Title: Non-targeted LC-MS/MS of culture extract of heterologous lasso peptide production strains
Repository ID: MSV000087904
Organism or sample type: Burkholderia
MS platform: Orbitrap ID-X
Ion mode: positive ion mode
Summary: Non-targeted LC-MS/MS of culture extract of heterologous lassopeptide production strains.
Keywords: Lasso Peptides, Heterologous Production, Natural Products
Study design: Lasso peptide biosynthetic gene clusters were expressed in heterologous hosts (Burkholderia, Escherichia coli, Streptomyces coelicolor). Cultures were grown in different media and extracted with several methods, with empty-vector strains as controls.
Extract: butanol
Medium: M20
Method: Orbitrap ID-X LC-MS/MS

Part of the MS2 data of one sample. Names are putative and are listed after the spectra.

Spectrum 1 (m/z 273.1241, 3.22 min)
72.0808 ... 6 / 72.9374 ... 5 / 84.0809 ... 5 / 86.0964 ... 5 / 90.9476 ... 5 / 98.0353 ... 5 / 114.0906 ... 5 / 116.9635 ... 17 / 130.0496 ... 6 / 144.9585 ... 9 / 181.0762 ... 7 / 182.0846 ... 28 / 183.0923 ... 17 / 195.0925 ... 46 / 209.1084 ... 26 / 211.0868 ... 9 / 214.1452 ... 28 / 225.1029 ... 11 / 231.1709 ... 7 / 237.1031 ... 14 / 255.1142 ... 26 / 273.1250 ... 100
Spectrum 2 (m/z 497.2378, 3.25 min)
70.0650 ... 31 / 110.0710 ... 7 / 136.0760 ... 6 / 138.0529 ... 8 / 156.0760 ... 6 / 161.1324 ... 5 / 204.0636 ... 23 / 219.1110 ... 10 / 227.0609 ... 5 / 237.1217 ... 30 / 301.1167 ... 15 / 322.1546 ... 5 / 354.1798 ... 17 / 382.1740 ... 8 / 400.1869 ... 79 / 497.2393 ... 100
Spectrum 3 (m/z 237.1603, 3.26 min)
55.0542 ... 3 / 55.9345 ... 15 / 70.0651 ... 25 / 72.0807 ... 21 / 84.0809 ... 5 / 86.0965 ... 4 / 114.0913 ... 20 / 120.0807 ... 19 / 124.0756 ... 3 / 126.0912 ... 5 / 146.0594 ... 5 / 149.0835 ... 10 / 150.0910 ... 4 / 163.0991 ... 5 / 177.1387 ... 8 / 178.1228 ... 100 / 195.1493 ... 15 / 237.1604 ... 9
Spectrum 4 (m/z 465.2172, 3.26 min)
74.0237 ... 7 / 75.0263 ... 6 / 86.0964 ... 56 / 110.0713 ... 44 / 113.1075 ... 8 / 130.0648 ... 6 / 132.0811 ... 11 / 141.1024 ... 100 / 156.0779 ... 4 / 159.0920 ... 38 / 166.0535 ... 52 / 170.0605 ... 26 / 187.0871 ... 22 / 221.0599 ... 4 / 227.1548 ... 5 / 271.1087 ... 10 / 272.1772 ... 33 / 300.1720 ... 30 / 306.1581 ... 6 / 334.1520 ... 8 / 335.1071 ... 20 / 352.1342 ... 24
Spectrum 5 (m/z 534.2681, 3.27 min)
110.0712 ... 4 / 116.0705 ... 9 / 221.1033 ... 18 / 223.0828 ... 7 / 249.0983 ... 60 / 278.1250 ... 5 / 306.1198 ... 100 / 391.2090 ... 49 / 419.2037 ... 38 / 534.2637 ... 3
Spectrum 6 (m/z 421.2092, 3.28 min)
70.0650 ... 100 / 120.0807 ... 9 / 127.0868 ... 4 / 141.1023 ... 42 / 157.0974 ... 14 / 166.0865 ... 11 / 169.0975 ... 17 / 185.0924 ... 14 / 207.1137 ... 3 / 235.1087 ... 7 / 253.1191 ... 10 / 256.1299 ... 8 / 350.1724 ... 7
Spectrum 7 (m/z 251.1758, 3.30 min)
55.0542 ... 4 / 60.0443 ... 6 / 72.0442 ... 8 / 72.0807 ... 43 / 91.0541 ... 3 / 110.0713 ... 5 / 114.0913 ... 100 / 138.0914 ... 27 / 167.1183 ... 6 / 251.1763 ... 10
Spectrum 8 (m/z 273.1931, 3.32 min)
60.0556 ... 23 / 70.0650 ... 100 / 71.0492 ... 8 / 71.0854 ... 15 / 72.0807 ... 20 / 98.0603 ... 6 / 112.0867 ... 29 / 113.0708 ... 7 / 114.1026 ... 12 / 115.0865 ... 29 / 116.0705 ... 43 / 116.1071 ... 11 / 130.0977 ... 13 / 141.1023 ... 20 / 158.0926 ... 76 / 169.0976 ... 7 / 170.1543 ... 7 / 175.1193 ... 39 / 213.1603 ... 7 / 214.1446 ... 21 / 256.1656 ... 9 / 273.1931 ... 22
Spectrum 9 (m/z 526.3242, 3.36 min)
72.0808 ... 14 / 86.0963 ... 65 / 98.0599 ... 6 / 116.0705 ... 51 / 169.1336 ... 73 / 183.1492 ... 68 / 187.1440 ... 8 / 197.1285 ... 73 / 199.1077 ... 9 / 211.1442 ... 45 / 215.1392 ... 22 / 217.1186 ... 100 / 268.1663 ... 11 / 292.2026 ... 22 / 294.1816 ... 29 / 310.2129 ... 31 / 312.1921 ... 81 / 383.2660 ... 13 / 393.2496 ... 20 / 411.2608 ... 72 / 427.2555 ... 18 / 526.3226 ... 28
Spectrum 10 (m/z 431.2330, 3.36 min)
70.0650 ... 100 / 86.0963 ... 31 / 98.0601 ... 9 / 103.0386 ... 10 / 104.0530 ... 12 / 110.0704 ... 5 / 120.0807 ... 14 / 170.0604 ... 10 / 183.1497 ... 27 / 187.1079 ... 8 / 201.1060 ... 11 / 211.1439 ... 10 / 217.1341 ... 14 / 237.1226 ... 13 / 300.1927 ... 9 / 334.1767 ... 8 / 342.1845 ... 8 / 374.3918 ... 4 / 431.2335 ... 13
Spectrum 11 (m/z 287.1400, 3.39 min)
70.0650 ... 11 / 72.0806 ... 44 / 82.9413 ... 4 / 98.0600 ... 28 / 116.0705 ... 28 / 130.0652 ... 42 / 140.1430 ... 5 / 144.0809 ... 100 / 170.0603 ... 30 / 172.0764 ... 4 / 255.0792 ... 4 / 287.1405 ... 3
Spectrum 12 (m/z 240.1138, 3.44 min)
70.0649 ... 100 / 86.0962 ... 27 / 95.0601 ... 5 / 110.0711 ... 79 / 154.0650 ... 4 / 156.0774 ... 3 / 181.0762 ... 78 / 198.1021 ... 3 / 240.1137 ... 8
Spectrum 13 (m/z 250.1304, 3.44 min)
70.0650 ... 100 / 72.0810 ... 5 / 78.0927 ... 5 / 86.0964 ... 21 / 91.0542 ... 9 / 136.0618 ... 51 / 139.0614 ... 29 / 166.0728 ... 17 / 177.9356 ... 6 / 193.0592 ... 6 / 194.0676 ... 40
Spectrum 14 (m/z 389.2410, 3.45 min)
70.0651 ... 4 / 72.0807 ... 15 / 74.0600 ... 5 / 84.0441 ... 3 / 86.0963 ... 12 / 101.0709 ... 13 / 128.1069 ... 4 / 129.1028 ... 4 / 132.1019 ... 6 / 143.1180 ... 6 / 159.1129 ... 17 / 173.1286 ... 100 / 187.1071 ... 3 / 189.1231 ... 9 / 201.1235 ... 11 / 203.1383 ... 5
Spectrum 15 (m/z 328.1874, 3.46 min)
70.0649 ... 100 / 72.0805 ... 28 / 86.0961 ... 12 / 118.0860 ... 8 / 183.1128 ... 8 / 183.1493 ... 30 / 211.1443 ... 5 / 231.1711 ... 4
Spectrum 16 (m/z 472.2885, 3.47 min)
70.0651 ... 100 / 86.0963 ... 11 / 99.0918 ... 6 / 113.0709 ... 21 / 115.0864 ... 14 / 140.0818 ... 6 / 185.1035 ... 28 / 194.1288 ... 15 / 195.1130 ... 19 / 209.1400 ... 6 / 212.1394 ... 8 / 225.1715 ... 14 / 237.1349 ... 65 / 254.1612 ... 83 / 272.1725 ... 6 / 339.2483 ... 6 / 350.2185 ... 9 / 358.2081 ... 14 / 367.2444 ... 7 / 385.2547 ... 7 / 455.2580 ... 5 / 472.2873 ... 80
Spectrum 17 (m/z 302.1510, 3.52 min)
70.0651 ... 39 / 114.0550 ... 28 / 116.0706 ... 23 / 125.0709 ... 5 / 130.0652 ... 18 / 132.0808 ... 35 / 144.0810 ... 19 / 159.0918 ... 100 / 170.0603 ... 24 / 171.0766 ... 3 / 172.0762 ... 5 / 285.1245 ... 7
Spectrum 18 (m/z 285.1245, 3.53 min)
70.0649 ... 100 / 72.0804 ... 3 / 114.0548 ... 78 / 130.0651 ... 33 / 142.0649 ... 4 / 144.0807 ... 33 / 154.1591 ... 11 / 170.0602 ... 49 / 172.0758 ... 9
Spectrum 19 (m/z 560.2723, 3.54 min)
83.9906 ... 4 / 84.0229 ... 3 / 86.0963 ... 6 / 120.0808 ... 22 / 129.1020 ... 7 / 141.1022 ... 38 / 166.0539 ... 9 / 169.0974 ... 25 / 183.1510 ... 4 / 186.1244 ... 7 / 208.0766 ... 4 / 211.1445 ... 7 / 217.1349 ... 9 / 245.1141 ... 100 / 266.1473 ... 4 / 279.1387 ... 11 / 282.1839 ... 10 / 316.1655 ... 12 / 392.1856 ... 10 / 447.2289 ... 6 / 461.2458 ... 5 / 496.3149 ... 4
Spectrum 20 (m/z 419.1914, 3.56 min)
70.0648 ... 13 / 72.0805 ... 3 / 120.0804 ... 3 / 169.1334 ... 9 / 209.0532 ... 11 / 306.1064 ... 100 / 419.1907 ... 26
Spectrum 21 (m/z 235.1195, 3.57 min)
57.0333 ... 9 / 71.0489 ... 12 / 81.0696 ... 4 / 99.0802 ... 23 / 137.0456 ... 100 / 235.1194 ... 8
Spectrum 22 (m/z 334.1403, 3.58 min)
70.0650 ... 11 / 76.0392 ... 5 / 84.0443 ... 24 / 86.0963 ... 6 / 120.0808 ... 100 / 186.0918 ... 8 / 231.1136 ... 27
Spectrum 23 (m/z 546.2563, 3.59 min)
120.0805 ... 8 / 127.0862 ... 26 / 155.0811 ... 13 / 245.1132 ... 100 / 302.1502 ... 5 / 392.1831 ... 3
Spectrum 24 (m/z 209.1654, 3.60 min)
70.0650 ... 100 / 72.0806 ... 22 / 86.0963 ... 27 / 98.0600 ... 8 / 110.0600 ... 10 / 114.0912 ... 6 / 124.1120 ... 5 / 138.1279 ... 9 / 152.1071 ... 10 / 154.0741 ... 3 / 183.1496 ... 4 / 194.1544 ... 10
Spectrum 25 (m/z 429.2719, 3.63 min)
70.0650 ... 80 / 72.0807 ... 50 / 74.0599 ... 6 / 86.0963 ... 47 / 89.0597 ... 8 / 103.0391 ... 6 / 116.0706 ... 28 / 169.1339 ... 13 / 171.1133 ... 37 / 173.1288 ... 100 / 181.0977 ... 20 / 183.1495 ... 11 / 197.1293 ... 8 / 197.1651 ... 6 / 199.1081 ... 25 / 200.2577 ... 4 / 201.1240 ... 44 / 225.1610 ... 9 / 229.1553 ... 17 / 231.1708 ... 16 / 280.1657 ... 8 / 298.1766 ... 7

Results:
1 (273.1241): Likely formula C15H16N2O3 ([M+H]+, ion C15H17N2O3+).
Annotated peaks: 273.1250 = C15H17N2O3+ precursor; 237.1031 = C15H13N2O+ (loss of 2 H2O); 225.1029 = C14H13N2O+ (loss of CH4O2); 211.0868 = C13H11N2O+ (loss of C2H6O2); 195.0925 = C13H11N2+ (loss of C2H6O3); 183.0923 = C12H11N2+ (loss of C3H6O3); 182.0846 = C12H10N2+•; 181.0762 = C12H9N2+ (loss of C3H8O3); 130.0496 = C5H8NO3+; 114.0906 = C6H12NO+; 86.0964 = C5H12N+; 84.0809 = C5H10N+; 72.0808 = C4H10N+
Candidates for C15H16N2O3 [M+H]+, with the chance of each: OCC(O)C(O)Cc1nccc2c1[nH]c1ccccc12 (in silico), p=0.19; 4-(9H-Pyrido[3,4-b]indol-1-yl)-1,2,4-butanetriol, OCC(O)CC(O)c1nccc2c1[nH]c1ccccc12, p=0.04; none of these, p=0.77
2 (497.2378): Likely formula C24H34N4O6 ([M+Na]+, ion C24H34N4NaO6+). Likely class: Polypeptides. Another ion of the same compound would help confirm this.
Annotated peaks: 497.2393 = C24H34N4NaO6+ precursor; 400.1869 = C21H26N3O5+ (loss of C3H8NNaO); 382.1740 = C19H25N3NaO4+; 322.1546 = C19H20N3O2+; 301.1167 = C14H18N2NaO4+; 237.1217 = C10H18N2NaO3+; 219.1110 = C10H16N2NaO2+; 204.0636 = C9H11NNaO3+; 161.1324 = C12H17+; 156.0760 = C6H10N3O2+; 138.0529 = C5H9NNaO2+; 136.0760 = C8H10NO+; 110.0710 = C5H8N3+; 70.0650 = C4H8N+
3 (237.1603): Ion formula C13H21N2O2+; adduct and structure open.
Annotated peaks: 237.1604 = C13H21N2O2+ precursor; 195.1493 = C11H19N2O+ (loss of C2H2O); 178.1228 = C11H16NO+ (loss of C2H5NO); 177.1387 = C11H17N2+ (loss of C2H4O2); 150.0910 = C9H12NO+ (loss of C4H9NO); 149.0835 = C9H11NO+•; 126.0912 = C7H12NO+; 120.0807 = C8H10N+; 114.0913 = C6H12NO+; 84.0809 = C5H10N+; 72.0807 = C4H10N+; 70.0651 = C4H8N+
4 (465.2172): Likely formula C22H32N4O5S ([M+H]+, ion C22H33N4O5S+). Likely class: Polypeptides.
Annotated peaks: 335.1071 = C16H19N2O4S+; 272.1772 = C18H24O2+•; 271.1087 = C15H15N2O3+; 227.1548 = C15H19N2+; 187.0871 = C11H11N2O+; 170.0605 = C11H8NO+; 166.0535 = C5H12NO3S+; 159.0920 = C10H11N2+; 141.1024 = C7H13N2O+; 132.0811 = C9H10N+; 130.0648 = C9H8N+; 113.1075 = C6H13N2+; 110.0713 = C5H8N3+; 86.0964 = C5H12N+; 75.0263 = C3H7S+; 74.0237 = C2H4NO2+
Candidates for C22H32N4O5S [M+H]+, with the chance of each: CCC(C)C(N)C(=O)NC(Cc1c[nH]c2ccccc12)C(=O)NC(CCS(C)=O)C(=O)O (in silico), p=0.18; none of these, p=0.82
5 (534.2681): Likely formula C24H35N7O7 ([M+H]+, ion C24H36N7O7+).
Annotated peaks: 534.2637 = C24H36N7O7+ precursor; 419.2037 = C19H27N6O5+; 391.2090 = C18H27N6O4+; 306.1198 = C13H16N5O4+; 278.1250 = C12H16N5O3+; 249.0983 = C11H13N4O3+; 223.0828 = C9H11N4O3+; 221.1033 = C10H13N4O2+; 116.0705 = C5H10NO2+; 110.0712 = C5H8N3+
Candidates for C24H35N7O7 [M+H]+, with the chance of each: CCC(C)C(NC(=O)CNC(=O)C(Cc1cnc[nH]1)NC(=O)C1CCC(=O)N1)C(=O)N1CCCC1C(=O)O (in silico), p=0.07; CC(C)CC(NC(=O)CNC(=O)C(Cc1cnc[nH]1)NC(=O)C1CCC(=O)N1)C(=O)N1CCCC1C(=O)O (in silico), p=0.03; none of these, p=0.90
6 (421.2092): Likely formula C20H28N4O6 ([M+H]+, ion C20H29N4O6+). Likely class: Polypeptides.
Annotated peaks: 256.1299 = C11H18N3O4+; 253.1191 = C12H17N2O4+; 235.1087 = C12H15N2O3+; 185.0924 = C8H13N2O3+; 169.0975 = C8H13N2O2+; 166.0865 = C9H12NO2+; 157.0974 = C7H13N2O2+; 141.1023 = C7H13N2O+; 127.0868 = C6H11N2O+; 120.0807 = C8H10N+; 70.0650 = C4H8N+
Candidates for C20H28N4O6 [M+H]+, with the chance of each: CC(N)C(=O)N1CCCC1C(=O)NC(CO)C(=O)NC(Cc1ccccc1)C(=O)O (in silico), p=0.22; none of these, p=0.78
7 (251.1758): Likely formula C14H22N2O2 ([M+H]+, ion C14H23N2O2+).
Annotated peaks: 251.1763 = C14H23N2O2+ precursor; 167.1183 = C9H15N2O+ (loss of C5H8O); 138.0914 = C8H12NO+; 114.0913 = C6H12NO+; 72.0807 = C4H10N+; 72.0442 = C3H6NO+; 60.0443 = C2H6NO+; 55.0542 = C4H7+
8 (273.1931): Putatively Arg-C6:0 (C12H24N4O3, [M+H]+): CCCCCC(=O)NC(CCCNC(=N)N)C(=O)O Regioisomers cannot be ruled out by MS2.
Annotated peaks: 273.1931 = C12H25N4O3+ precursor; 256.1656 = C12H22N3O3+ (loss of NH3); 214.1446 = C11H20NO3+ (*CCCC(NC(=O)CCCCC)C(=O)O); 213.1603 = C11H21N2O2+ (loss of CH4N2O); 175.1193 = C6H15N4O2+ (*NC(CCCNC(=N)N)C(=O)O); 170.1543 = C10H20NO+; 158.0926 = C6H12N3O2+ (*C(CCCNC(=N)N)C(=O)O); 130.0977 = C5H12N3O+; 116.1071 = C6H14NO+ (*NC(=O)CCCCC); 116.0705 = C5H10NO2+; 115.0865 = C5H11N2O+; 114.1026 = C5H12N3+; 113.0708 = C5H9N2O+; 112.0867 = C5H10N3+; 98.0603 = C5H8NO+; 72.0807 = C4H10N+; 71.0854 = C5H11+ (*CCCCC); 71.0492 = C4H7O+; 70.0650 = C4H8N+
9 (526.3242): Likely formula C25H43N5O7 ([M+H]+, ion C25H44N5O7+). Likely class: Polypeptides.
Annotated peaks: 526.3226 = C25H44N5O7+ precursor; 427.2555 = C20H35N4O6+ (loss of C5H9NO); 411.2608 = C20H35N4O5+; 393.2496 = C20H33N4O4+; 383.2660 = C19H35N4O4+; 312.1921 = C15H26N3O4+; 310.2129 = C16H28N3O3+; 294.1816 = C15H24N3O3+; 292.2026 = C16H26N3O2+; 268.1663 = C13H22N3O3+; 217.1186 = C9H17N2O4+; 215.1392 = C10H19N2O3+; 211.1442 = C11H19N2O2+; 199.1077 = C9H15N2O3+; 197.1285 = C10H17N2O2+; 187.1440 = C9H19N2O2+; 183.1492 = C10H19N2O+; 169.1336 = C9H17N2O+; 116.0705 = C5H10NO2+; 98.0599 = C5H8NO+; 86.0963 = C5H12N+; 72.0808 = C4H10N+
10 (431.2330): Likely formula C19H34N4O5S ([M+H]+, ion C19H35N4O5S+). Likely class: Polypeptides.
Annotated peaks: 431.2335 = C19H35N4O5S+ precursor; 342.1845 = C16H28N3O3S+ (loss of C3H7NO2); 334.1767 = C17H24N3O4+ (loss of C2H11NOS); 300.1927 = C14H26N3O4+; 237.1226 = C12H17N2O3+; 217.1341 = C13H17N2O+; 211.1439 = C11H19N2O2+; 201.1060 = C9H17N2OS+; 187.1079 = C8H15N2O3+; 183.1497 = C10H19N2O+; 120.0807 = C8H10N+; 110.0704 = C5H8N3+; 104.0530 = C4H10NS+; 103.0386 = C4H7O3+; 98.0601 = C5H8NO+; 86.0963 = C5H12N+; 70.0650 = C4H8N+
Candidates for C19H34N4O5S [M+H]+, with the chance of each: CSCCC(N)C(=O)N1CCCC1C(=O)NC(CC(C)C)C(=O)NC(C)C(=O)O (in silico), p=0.06; CCC(C)C(NC(=O)C1CCCN1C(=O)C(N)CCSC)C(=O)NC(C)C(=O)O (in silico), p=0.04; none of these, p=0.90
11 (287.1400): Ion formula C16H19N2O3+; adduct and structure open. Likely class: Carboxylic acids and derivatives.
Annotated peaks: 287.1405 = C16H19N2O3+ precursor; 170.0603 = C11H8NO+; 144.0809 = C10H10N+; 130.0652 = C9H8N+; 116.0705 = C5H10NO2+; 98.0600 = C5H8NO+; 72.0806 = C4H10N+; 70.0650 = C4H8N+
12 (240.1138): Ion formula C14H14N3O+; adduct and structure open.
Annotated peaks: 240.1137 = C14H14N3O+ precursor; 181.0762 = C12H9N2+ (loss of C2H5NO); 110.0711 = C5H8N3+; 95.0601 = C5H7N2+; 70.0649 = C4H8N+
Candidates for C14H13N3O [M+H]+, with the chance of each: CC(=O)NCc1nccc2c1[nH]c1ccccc12 (in silico), p=0.10; none of these, p=0.90
13 (250.1304): Tentative composition C11H16N5O2+.
Annotated peaks: 194.0676 = C7H8N5O2+ (loss of C4H8); 166.0728 = C6H8N5O+ (loss of C5H8O); 139.0614 = C5H7N4O+; 136.0618 = C5H6N5+; 91.0542 = C7H7+; 86.0964 = C5H12N+; 72.0810 = C4H10N+; 70.0650 = C4H8N+
14 (389.2410): Likely formula C17H32N4O6 ([M+H]+, ion C17H33N4O6+).
Annotated peaks: 203.1383 = C9H19N2O3+; 201.1235 = C9H17N2O3+; 189.1231 = C8H17N2O3+; 173.1286 = C8H17N2O2+; 159.1129 = C7H15N2O2+; 143.1180 = C7H15N2O+; 132.1019 = C6H14NO2+; 101.0709 = C4H9N2O+; 86.0963 = C5H12N+; 74.0600 = C3H8NO+; 72.0807 = C4H10N+
15 (328.1874): Likely formula C15H25N3O5 ([M+H]+, ion C15H26N3O5+).
Annotated peaks: 211.1443 = C11H19N2O2+; 183.1493 = C10H19N2O+; 183.1128 = C9H15N2O2+; 118.0860 = C5H12NO2+; 86.0961 = C5H12N+; 72.0805 = C4H10N+; 70.0649 = C4H8N+
Candidates, with the chance of each: CC(C)C(NC(=O)C(NC(=O)C1CCC(=O)N1)C(C)C)C(=O)O as [M+H]+ (in silico), p=0.16; Glu-Val-Val, CC(C)C(NC(=O)C(NC(=O)C(N)CCC(=O)O)C(C)C)C(=O)O as [M+H-H2O]+, p=0.10; none of these, p=0.74
16 (472.2885): Likely formula C20H37N7O6 ([M+H]+, ion C20H38N7O6+). Likely class: Polypeptides.
Annotated peaks: 472.2873 = C20H38N7O6+ precursor; 385.2547 = C17H33N6O4+ (loss of C3H5NO2); 367.2444 = C17H31N6O3+; 358.2081 = C15H28N5O5+; 350.2185 = C17H28N5O3+; 339.2483 = C15H35N2O6+; 272.1725 = C11H22N5O3+; 254.1612 = C11H20N5O2+; 237.1349 = C11H17N4O2+; 225.1715 = C11H21N4O+; 212.1394 = C10H18N3O2+; 209.1400 = C10H17N4O+; 195.1130 = C10H15N2O2+; 194.1288 = C10H16N3O+; 185.1035 = C7H13N4O2+; 140.0818 = C6H10N3O+; 115.0864 = C5H11N2O+; 113.0709 = C5H9N2O+; 99.0918 = C5H11N2+; 86.0963 = C5H12N+; 70.0651 = C4H8N+
17 (302.1510): Tentative: trp-pro (C16H19N3O3, [M+H]+), NC(Cc1c[nH]c2ccccc12)C(=O)N1CCCC1C(=O)O, or a close isomer.
Annotated peaks: 285.1245 = C16H17N2O3+ (loss of NH3); 170.0603 = C11H8NO+; 159.0918 = C10H11N2+; 144.0810 = C10H10N+; 132.0808 = C9H10N+
18 (285.1245): Ion formula C16H17N2O3+; adduct and structure open. Likely class: Carboxylic acids and derivatives.
Annotated peaks: 172.0758 = C11H10NO+; 170.0602 = C11H8NO+; 144.0807 = C10H10N+; 130.0651 = C9H8N+; 114.0548 = C5H8NO2+; 70.0649 = C4H8N+
Candidates for C16H18N2O4 [M+H-H2O]+, with the chance of each: O=C(O)C1CCCN1C(=O)C(O)Cc1c[nH]c2ccccc12 (in silico), p=0.13; none of these, p=0.87
19 (560.2723): Likely formula C27H37N5O8 ([M+H]+, ion C27H38N5O8+).
Annotated peaks: 392.1856 = C24H26NO4+; 316.1655 = C17H22N3O3+; 279.1387 = C19H19O2+; 245.1141 = C10H17N2O5+; 211.1445 = C11H19N2O2+; 208.0766 = C14H10NO+; 186.1244 = C8H16N3O2+; 169.0974 = C8H13N2O2+; 141.1022 = C7H13N2O+; 129.1020 = C6H13N2O+; 120.0808 = C8H10N+; 86.0963 = C5H12N+
Candidates for C27H37N5O8 [M+H]+, with the chance of each: CC(N)C(=O)N1CCCC1C(=O)NC(Cc1ccccc1)C(=O)N1CCCC1C(=O)NC(CCC(=O)O)C(=O)O, p=0.55; none of these, p=0.45
20 (419.1914): Likely formula C18H28N4O6 ([M+Na]+, ion C18H28N4NaO6+). Likely class: Polypeptides.
Annotated peaks: 419.1907 = C18H28N4NaO6+ precursor; 306.1064 = C12H17N3NaO5+; 209.0532 = C7H10N2NaO4+; 169.1334 = C9H17N2O+; 70.0648 = C4H8N+
Candidates for C18H28N4O6 [M+Na]+, with the chance of each: CCC(C)C(NC(=O)C1CCCN1C(=O)CNC(=O)C1CCC(=O)N1)C(=O)O (in silico), p=0.10; CC(C)CC(NC(=O)C1CCCN1C(=O)CNC(=O)C1CCC(=O)N1)C(=O)O (in silico), p=0.04; none of these, p=0.86
21 (235.1195): Tentative composition C11H15N4O2+. Likely class: Imidazopyrimidines.
Annotated peaks: 235.1194 = C11H15N4O2+ precursor; 137.0456 = C5H5N4O+ (loss of C6H10O); 99.0802 = C6H11O+; 71.0489 = C4H7O+; 57.0333 = C3H5O+
22 (334.1403): Ion formula C16H20N3O5+; adduct and structure open. Likely class: Polypeptides.
Annotated peaks: 231.1136 = C13H15N2O2+; 186.0918 = C12H12NO+; 120.0808 = C8H10N+; 86.0963 = C5H12N+; 84.0443 = C4H6NO+; 76.0392 = C2H6NO2+; 70.0650 = C4H8N+
23 (546.2563): Likely formula C26H35N5O8 ([M+H]+, ion C26H36N5O8+). Likely class: Polypeptides.
Annotated peaks: 302.1502 = C16H20N3O3+; 245.1132 = C10H17N2O5+; 155.0811 = C7H11N2O2+; 127.0862 = C6H11N2O+; 120.0805 = C8H10N+
Candidates for C26H35N5O8 [M+H]+, with the chance of each: NCC(=O)N1CCCC1C(=O)NC(Cc1ccccc1)C(=O)N1CCCC1C(=O)NC(CCC(=O)O)C(=O)O (in silico), p=0.18; none of these, p=0.82
24 (209.1654): Ion formula C12H21N2O+; adduct and structure open.
Annotated peaks: 183.1496 = C10H19N2O+ (loss of C2H2); 152.1071 = C9H14NO+ (loss of C3H7N); 138.1279 = C9H16N+ (loss of C3H5NO); 124.1120 = C8H14N+ (loss of C4H7NO); 114.0912 = C6H12NO+ (loss of C6H9N); 110.0600 = C6H8NO+ (loss of C6H13N); 98.0600 = C5H8NO+; 86.0963 = C5H12N+; 72.0806 = C4H10N+; 70.0650 = C4H8N+
25 (429.2719): Likely formula C20H36N4O6 ([M+H]+, ion C20H37N4O6+).
Annotated peaks: 298.1766 = C14H24N3O4+; 280.1657 = C14H22N3O3+; 231.1708 = C11H23N2O3+; 229.1553 = C11H21N2O3+; 201.1240 = C9H17N2O3+; 199.1081 = C9H15N2O3+; 197.1651 = C11H21N2O+; 197.1293 = C10H17N2O2+; 183.1495 = C10H19N2O+; 181.0977 = C9H13N2O2+; 173.1288 = C8H17N2O2+; 171.1133 = C8H15N2O2+; 169.1339 = C9H17N2O+; 116.0706 = C5H10NO2+; 103.0391 = C4H7O3+; 89.0597 = C4H9O2+; 86.0963 = C5H12N+; 74.0599 = C3H8NO+; 72.0807 = C4H10N+; 70.0650 = C4H8N+
